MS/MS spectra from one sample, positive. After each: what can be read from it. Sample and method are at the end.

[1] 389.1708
200.095 6
227.119 15
255.113 89 C15H15N2O2+
283.108 49 C16H15N2O3+
287.139 100 C16H19N2O3+
297.121 6
315.133 27 C17H19N2O4+
329.149 38
357.141 15
361.176 39 C19H25N2O5+
Annotation: Ion C20H25N2O6+, likely [M+H]+ of C20H24N2O6; structure open. Estimated probability 0.90. Retention 466 s.

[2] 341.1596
171.081 58 C12H11O+
175.075 100 C11H11O2+
189.091 87 C12H13O2+
203.070 49
207.102 41 C12H15O3+
217.086 74
231.102 42 C14H15O3+
235.097 41 C13H15O4+
245.081 49 C14H13O4+
277.107 45 C15H17O5+
Annotation: Ion formula C17H25O7+; adduct and structure open. Estimated probability 0.98. Retention 473 s.

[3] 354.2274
163.075 8 C10H11O2+
177.091 8 C11H13O2+
259.133 11 C16H19O3+
269.154 45 C18H21O2+
287.164 34 C18H23O3+
305.139 11
305.174 100 C18H25O4+
319.154 14
337.164 15
337.201 31 C19H29O5+
Annotation: Ion C19H32NO5+, likely [M+NH4]+ of C19H28O5; structure open. Estimated probability 0.98. Retention 474 s.

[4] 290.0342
119.086 10 C9H11+
121.101 17 C9H13+
145.101 14 C11H13+
149.060 18 C9H9O2+
163.112 50
172.956 100 C7H3Cl2O+
191.107 10
195.138 64
223.133 13
258.008 55 C11H10Cl2NO2+
Annotation: Ion C12H14Cl2NO3+, likely [M+H]+ of C12H13Cl2NO3; structure open. Estimated probability 0.98. Retention 476 s.

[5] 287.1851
81.034 100 C5H5O+
93.070 10 C7H9+
107.049 11 C7H7O+
127.039 11 C6H7O3+
141.055 62 C7H9O3+
177.127 23 C12H17O+
191.143 99 C13H19O+
219.138 32 C14H19O2+
237.149 13 C14H21O3+
251.164 78 C15H23O3+
Annotation: Ion formula C15H27O5+; adduct and structure open. Another ion of the same compound would help confirm this. Estimated probability 0.95. Retention 477 s.

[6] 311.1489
131.086 29 C10H11+
159.081 24 C11H11O+
173.096 73 C12H13O+
177.091 100 C11H13O2+
201.091 41 C13H13O2+
205.086 55 C12H13O3+
219.102 37 C13H15O3+
229.086 25 C14H13O3+
247.097 85 C14H15O4+
279.123 29
Annotation: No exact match. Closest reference: Fusarenon X, CC(=O)OC1C(O)C2OC3C=C(C)C(=O)C(O)C3(CO)C1(C)C21CO1 ([M+H]+ 355.1387), shifted by -43.9898 (-CO2). Likely C16H22O6, observed as [M+H]+. The link is tentative. Retention 486 s.

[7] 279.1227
105.070 51 C8H9+
131.086 46 C10H11+
151.075 49 C9H11O2+
159.081 37 C11H11O+
173.096 82 C12H13O+
177.091 100 C11H13O2+
201.091 42 C13H13O2+
205.086 68 C12H13O3+
219.102 47 C13H15O3+
247.097 84 C14H15O4+
Annotation: Ion formula C15H19O5+; adduct and structure open. Estimated probability 0.99. Retention 487 s.

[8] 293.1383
105.070 23 C8H9+
141.055 36 C7H9O3+
187.112 25 C13H15O+
201.091 27 C13H13O2+
215.107 73 C14H15O2+
219.102 24 C13H15O3+
233.117 74 C14H17O3+
243.102 82 C15H15O3+
261.112 100 C15H17O4+
293.138 41 C16H21O5+ precursor
Annotation: Ion formula C16H21O5+; adduct and structure open. Estimated probability 1.00. Retention 501 s.

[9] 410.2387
81.034 7 C5H5O+
85.029 12 C4H5O2+
97.028 10 C5H5O2+
101.023 29 C4H5O3+
109.028 15 C6H5O2+
119.034 100 C4H7O4+
127.039 23 C6H7O3+
245.065 7
361.165 8
375.180 9
Annotation: Ion C18H36NO9+, likely [M+NH4]+ of C18H32O9; structure open. Estimated probability 0.94. Retention 505 s.

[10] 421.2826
80.050 8 C5H6N+
91.054 5 C7H7+
93.070 5 C7H9+
94.065 36 C6H8N+
119.086 7 C9H11+
133.101 5 C10H13+
142.026 10 C2H9NO4P+
245.227 6 C18H29+
262.253 100 C18H32N+
280.264 10 C18H34NO+
Annotation: Ion C20H42N2O5P+, likely [M+H]+ of C20H41N2O5P; structure open. Class: Organic phosphoric acids and derivatives. Estimated probability 0.98. Retention 513 s.
Chance of each structure for C20H41N2O5P [M+H]+: CCCCCCCCCC=CCCC=CC(O)C(N)COP(=O)(O)OCCN (in silico): 0.16 | other: 0.84

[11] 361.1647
127.039 40 C6H7O3+
149.096 100 C10H13O+
245.081 65 C14H13O4+
248.100 34
269.155 23 C18H21O2+
280.126 27
301.145 25
329.176 36
343.192 24
361.164 35 C20H25O6+ precursor
Annotation: Ion formula C20H25O6+; adduct and structure open. Estimated probability 0.99. Retention 516 s.

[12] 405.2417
99.117 8 C7H15+
102.037 8 C4H8NS+
114.037 6 C5H8NS+
131.064 7 C5H11N2S+
132.048 13 C5H10NOS+
149.074 45 C5H13N2OS+
198.149 100 C11H20NO2+
261.127 20 C11H21N2O3S+
275.179 55 C13H27N2O2S+
387.231 43 C19H35N2O4S+
Annotation: Ion C19H37N2O5S+, likely [M+H]+ of C19H36N2O5S; structure open. Class: Fatty Acyls. Estimated probability 1.00. Retention 516 s.
Chance of each structure for C19H36N2O5S [M+H]+: CCCC(CCC)C(=O)SCCNC(=O)CCNC(=O)C(O)C(C)(C)CO (in silico): 0.05 | CCCCCCCC(=O)N(CCC(=O)NCCS)C(=O)C(O)C(C)(C)CO: 0.04 | CCCCCCCC(=O)SCCNC(=O)CCNC(=O)C(O)C(C)(C)CO (in silico): 0.03 | other: 0.88

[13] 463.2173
87.044 75 C4H7O2+
93.070 10 C7H9+
101.060 31 C5H9O2+
109.065 11 C7H9O+
119.070 33 C5H11O3+
121.101 10 C9H13+
133.101 10 C10H13+
155.070 100 C8H11O3+
173.081 23 C8H13O4+
205.107 19 C9H17O5+
Annotation: Ion C21H35O11+, likely [M+H]+ of C21H34O11; structure open. Class: Carboxylic acids and derivatives. Estimated probability 0.92. Retention 519 s.

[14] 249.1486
119.086 35 C9H11+
161.096 30 C11H13O+
171.117 53 C13H15+
175.112 46 C12H15O+
189.091 55 C12H13O2+
189.127 90 C13H17O+
217.087 46
217.122 82 C14H17O2+
231.138 31 C15H19O2+
249.148 100 C15H21O3+ precursor
Annotation: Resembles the [M+H]+ spectrum of a known compound (CC1C(=O)OC2C1CCC1(C)C(=O)C(=O)C(O)C(C)C21, m/z 281.1384); the precursor differs by -O2. Formula C15H20O3, [M+H]+. The formula is firmer than the structure. Retention 520 s.

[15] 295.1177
87.081 12 C5H11O+
97.065 11 C6H9O+
129.091 100 C7H13O2+
149.023 12 C8H5O3+
Annotation: Ion C15H19O6+, likely [M+H]+ of C15H18O6; structure open. Class: Benzene and substituted derivatives. Estimated probability 0.99. Retention 525 s.

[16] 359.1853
161.060 12 C10H9O2+
189.055 38 C11H9O3+
229.086 100 C14H13O3+
243.102 43 C15H15O3+
271.097 24 C16H15O4+
285.149 21 C18H21O3+
299.164 18 C19H23O3+
303.123 20 C17H19O5+
327.160 25 C20H23O4+
359.185 35 C21H27O5+ precursor
Annotation: Ion formula C21H27O5+; adduct and structure open. Estimated probability 1.00. Retention 542 s.

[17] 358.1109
95.049 6 C6H7O+
105.034 100 C7H5O+
146.060 7 C9H8NO+
148.076 18 C9H10NO+
176.053 19 C10H10NS+
205.032 6 C11H9O2S+
206.081 11 C11H12NO3+
236.074 10 C12H14NO2S+
280.079 5 C17H14NOS+
298.090 10 C17H16NO2S+
Annotation: Ion C19H20NO4S+, likely [M+H]+ of C19H19NO4S; structure open. Estimated probability 0.98. Retention 547 s.
Chance of each structure for C19H19NO4S [M+H]+: COC(=O)C(CSCC(=O)c1ccccc1)NC(=O)c1ccccc1 (in silico): 0.10 | other: 0.90

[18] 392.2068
83.049 88 C5H7O+
154.099 43
189.055 100 C11H9O3+
189.091 29 C12H13O2+
215.107 34 C14H15O2+
297.149 41 C19H21O3+
315.159 38 C19H23O4+
325.143 32 C20H21O4+
343.154 43 C20H23O5+
375.180 40 C21H27O6+
Annotation: Ion C21H30NO6+, likely [M+NH4]+ of C21H26O6; structure open. Estimated probability 0.97. Retention 547 s.

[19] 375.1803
83.049 78 C5H7O+
93.070 42 C7H9+
173.096 47 C12H13O+
189.055 74 C11H9O3+
255.138 44 C17H19O2+
283.133 43 C18H19O3+
297.149 58 C19H21O3+
315.159 48 C19H23O4+
343.154 48 C20H23O5+
375.179 100 C21H27O6+ precursor
Annotation: Ion formula C21H27O6+; adduct and structure open. Estimated probability 1.00. Co-elutes with scan 18, which gives this ion as a fragment: possibly formed in the source. Retention 547 s.

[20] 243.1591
81.070 7 C6H9+
95.086 7 C7H11+
147.117 11 C11H15+
151.112 44 C10H15O+
165.127 15 C11H17O+
183.138 100 C11H19O2+
193.122 6 C12H17O2+
211.133 22 C12H19O3+
225.148 10 C13H21O3+
226.081 6
Annotation: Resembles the [M+H]+ spectrum of Methyl jasmonate (CCC=CCC1C(=O)CCC1CC(=O)OC, m/z 225.1485); the precursor differs by +H2O. Ion formula C13H23O4+. Treat the relationship as a lead only. Retention 549 s.

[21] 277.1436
165.091 29
189.091 30 C12H13O2+
189.127 20 C13H17O+
203.107 36 C13H15O2+
215.107 22 C14H15O2+
217.122 50 C14H17O2+
231.138 100 C15H19O2+
241.122 37 C16H17O2+
259.133 76 C16H19O3+
277.144 54 C16H21O4+ precursor
Annotation: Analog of Psilostachyin B (C=C1C(=O)OC2C1CCC(C)=C1CCC(=O)OC12C); mass difference +14.0157, +CH2. That gives C16H20O4 ([M+H]+). Treat the relationship as a lead only. Retention 552 s.

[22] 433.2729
85.101 44 C6H13+
95.086 8 C7H11+
107.086 8 C8H11+
127.148 7 C9H19+
132.048 10 C5H10NOS+
149.074 16 C5H13N2OS+
226.180 100 C13H24NO2+
261.128 12 C11H21N2O3S+
303.210 63 C15H31N2O2S+
415.263 51 C21H39N2O4S+
Annotation: Ion C21H41N2O5S+, likely [M+H]+ of C21H40N2O5S; structure open. Estimated probability 0.98. Retention 580 s.

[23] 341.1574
81.070 11 C6H9+
93.070 9 C7H9+
95.086 10 C7H11+
107.086 10 C8H11+
109.101 9 C8H13+
121.101 10 C9H13+
133.101 9 C10H13+
137.060 9 C8H9O2+
149.096 13 C10H13O+
341.156 100 C15H26NaO7+ precursor
Annotation: Ion C15H26NaO7+, likely [M+Na]+ of C15H26O7; structure open. Class: Carboxylic acids and derivatives. Another ion of the same compound would help confirm this. Estimated probability 0.92. Retention 592 s.

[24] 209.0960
103.054 18 C8H7+
105.034 21 C7H5O+ benzoyl
131.049 100 C9H7O+
191.086 6 C15H11+
209.096 68 C15H13O+ precursor
Annotation: [M+H]+, C15H12O, O=C(C=Cc1ccccc1)c1ccccc1, Chalcone [level 2] A positional isomer or stereoisomer could give the same spectrum. Compound class: Phenylpropanoids and polyketides > Linear 1,3-diarylpropanoids. Retention 606 s.

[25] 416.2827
81.070 87 C6H9+
83.086 41 C6H11+
95.086 100 C7H11+
109.101 67 C8H13+
121.101 41 C9H13+
133.101 46 C10H13+
147.117 42 C11H15+
245.227 82 C18H29+
263.237 84 C18H31O+
280.264 55 C18H34NO+
Annotation: Ion C22H42NO4S+, likely [M+H]+ of C22H41NO4S; structure open. Estimated probability 0.92. Retention 633 s.

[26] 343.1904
81.070 7 C6H9+
95.086 8 C7H11+
101.060 18 C5H9O2+
109.101 6 C8H13+
121.101 5 C9H13+
129.055 98 C6H9O3+
241.122 98 C16H17O2+
293.247 6
298.274 11
311.164 100 C20H23O3+
Annotation: Ion C21H27O4+, likely [M+H]+ of C21H26O4; structure open. Estimated probability 0.94. Retention 634 s.

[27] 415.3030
81.070 9 C6H9+
93.070 7 C7H9+
95.086 11 C7H11+
99.044 51 C5H7O2+
107.086 7 C8H11+
109.101 8 C8H13+
119.086 7 C9H11+
133.101 8 C10H13+
207.101 10
415.303 100 C21H44NaO6+ precursor
Annotation: Ion C21H44NaO6+, likely [M+Na]+ of C21H44O6; structure open. Class: Organooxygen compounds. Another ion of the same compound would help confirm this. Estimated probability 0.92. Retention 642 s.

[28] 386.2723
81.070 73 C6H9+
83.086 33 C6H11+
95.086 80 C7H11+
109.101 57 C8H13+
121.101 30 C9H13+
123.117 31 C9H15+
133.101 29 C10H13+
245.227 79 C18H29+
263.237 100 C18H31O+
280.264 90 C18H34NO+
Annotation: C21H40NO3S+ fits the precursor and fragments; [M+H]+ of C21H39NO3S. Structure not assigned. Retention 645 s.

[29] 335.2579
81.070 5 C6H9+
95.086 6 C7H11+
107.086 11 C8H11+
119.086 7 C9H11+
121.101 5 C9H13+
179.143 6 C12H19O+
191.143 8 C13H19O+
275.237 22 C19H31O+
285.221 6 C20H29O+
303.232 100 C20H31O2+
Annotation: Ion C21H35O3+, likely [M+H]+ of C21H34O3; structure open. Estimated probability 0.89. Retention 664 s.

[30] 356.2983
81.070 93 C6H9+
83.086 45 C6H11+
95.086 100 C7H11+
97.101 43 C7H13+
109.101 62 C8H13+
121.101 35 C9H13+
123.117 34 C9H15+
273.258 61 C20H33+
291.268 91 C20H35O+
308.295 54 C20H38NO+
Annotation: Level 4: C21H41NOS | [M+H]+. Retention 686 s.

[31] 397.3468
81.070 14 C6H9+
83.086 12 C6H11+
95.086 21 C7H11+
97.065 100 C6H9O+
109.065 99 C7H9O+
109.101 15 C8H13+
123.081 12 C8H11O+
135.117 9 C10H15+
313.253 10 C22H33O+
397.348 88 C28H45O+ precursor
Annotation: Ion C28H45O+, likely [M+H]+ of C28H44O; structure open. Class: Steroids and steroid derivatives. Estimated probability 0.96. Retention 693 s.
Chance of each structure for C28H44O [M+H]+: Ergosta-4,24(28)-dien-3-one, C=C(CCC(C)C1CCC2C3CCC4=CC(=O)CCC4(C)C3CCC12C)C(C)C: 0.30 | CCC(C=CCC1CCC2C3CCC4=CC(=O)CCC4(C)C3CCC12C)C(C)C: 0.04 | other: 0.66

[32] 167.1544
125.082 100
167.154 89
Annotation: Not annotated. Retention 701 s.

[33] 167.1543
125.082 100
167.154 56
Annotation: Unassigned. Retention 708 s.

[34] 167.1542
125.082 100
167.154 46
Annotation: No annotation. Retention 713 s.

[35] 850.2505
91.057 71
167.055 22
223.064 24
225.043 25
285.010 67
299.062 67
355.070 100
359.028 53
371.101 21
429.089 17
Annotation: Not annotated. Retention 719 s.

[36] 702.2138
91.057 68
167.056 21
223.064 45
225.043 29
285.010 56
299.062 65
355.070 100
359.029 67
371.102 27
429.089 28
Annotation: No annotation. Retention 727 s.

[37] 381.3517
81.070 43 C6H9+
95.086 52 C7H11+
109.101 35 C8H13+
121.101 24 C9H13+
135.117 48 C10H15+
147.117 45 C11H15+
159.117 25 C12H15+
161.133 50 C12H17+
175.148 24 C13H19+
381.353 100 C28H45+ precursor
Annotation: Ion formula C28H45+; adduct and structure open. Class: Steroids and steroid derivatives. Estimated probability 1.00. Retention 736 s.

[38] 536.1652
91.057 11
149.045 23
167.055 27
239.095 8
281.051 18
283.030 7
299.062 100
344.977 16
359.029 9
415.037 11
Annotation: Unknown. Retention 747 s.

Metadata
Source given for the study: environmental samples
Acquired on: Q Exactive
Study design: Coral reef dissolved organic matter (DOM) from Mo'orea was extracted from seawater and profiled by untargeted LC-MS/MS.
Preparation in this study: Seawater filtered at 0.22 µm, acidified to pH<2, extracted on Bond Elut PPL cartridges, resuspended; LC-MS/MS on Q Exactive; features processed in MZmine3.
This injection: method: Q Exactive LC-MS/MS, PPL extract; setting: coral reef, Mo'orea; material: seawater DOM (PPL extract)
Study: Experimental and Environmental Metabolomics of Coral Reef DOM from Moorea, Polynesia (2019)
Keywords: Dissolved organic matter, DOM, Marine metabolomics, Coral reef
